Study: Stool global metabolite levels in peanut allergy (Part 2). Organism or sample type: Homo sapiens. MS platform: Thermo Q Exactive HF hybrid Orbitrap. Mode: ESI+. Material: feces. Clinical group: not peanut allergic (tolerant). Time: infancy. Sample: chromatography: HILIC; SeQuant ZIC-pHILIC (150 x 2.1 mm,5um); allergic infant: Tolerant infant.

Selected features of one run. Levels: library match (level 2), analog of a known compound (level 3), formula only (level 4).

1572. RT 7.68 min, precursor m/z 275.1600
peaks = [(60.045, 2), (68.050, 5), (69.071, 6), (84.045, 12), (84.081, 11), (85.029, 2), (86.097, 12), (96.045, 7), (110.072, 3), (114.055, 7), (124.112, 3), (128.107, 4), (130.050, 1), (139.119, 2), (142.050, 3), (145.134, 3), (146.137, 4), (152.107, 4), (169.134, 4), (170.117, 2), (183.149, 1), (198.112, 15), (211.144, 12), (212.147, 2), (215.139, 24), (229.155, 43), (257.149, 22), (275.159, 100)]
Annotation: [M+H]+ of C12H22N2O5; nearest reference CC(=O)NCCCCCNC(CCC(=O)O)C(=O)O, or a close isomer.
Annotated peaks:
  84.045 C4H6NO+
  84.081 C5H10N+
  85.029 C4H5O2+
  86.097 C5H12N+
  96.045 C5H6NO+
  114.055 C5H8NO2+
  124.112 C8H14N+
  128.107 C7H14NO+
  130.050 C5H8NO3+
  142.050 C6H8NO3+
  145.134 C7H17N2O+
  152.107 C9H14NO+
  169.134 C9H17N2O+
  170.117 C9H16NO2+
  183.149 C10H19N2O+ (loss of C2H4O4)
  198.112 C10H16NO3+ (loss of C2H7NO2)
  211.144 C11H19N2O2+ (loss of CH2O2 + H2O)
  215.139 C10H19N2O3+ (loss of C2H4O2)
  229.155 C11H21N2O3+ (loss of CH2O2)
  257.149 C12H21N2O4+ (loss of H2O)
  275.159 precursor

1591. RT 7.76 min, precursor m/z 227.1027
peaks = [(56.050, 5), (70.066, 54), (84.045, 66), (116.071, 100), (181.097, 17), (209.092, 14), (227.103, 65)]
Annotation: C10H14N2O4, seen as [M+H]+. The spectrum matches PyroGlu-Pro, O=C1CCC(C(=O)N2CCCC2C(=O)O)N1 (MSI level 2). (Organic acids and derivatives > Carboxylic acids and derivatives).
Annotated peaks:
  56.050 C3H6N+
  70.066 C4H8N+ pyrrolinium (proline/pyrrolidine immonium)
  84.045 C4H6NO+
  116.071 C5H10NO2+
  181.097 C9H13N2O2+ (loss of CH2O2)
  209.092 C10H13N2O3+ (loss of H2O)
  227.103 precursor

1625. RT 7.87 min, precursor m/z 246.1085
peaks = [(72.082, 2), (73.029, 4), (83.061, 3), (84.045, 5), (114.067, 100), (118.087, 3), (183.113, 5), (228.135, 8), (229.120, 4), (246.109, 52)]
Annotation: Likely formula C9H15N3O5 ([M+H]+, ion C9H16N3O5+). (p = 0.86).
Annotated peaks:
  73.029 C3H5O2+
  84.045 C4H6NO+
  114.067 C4H8N3O+
  246.109 precursor
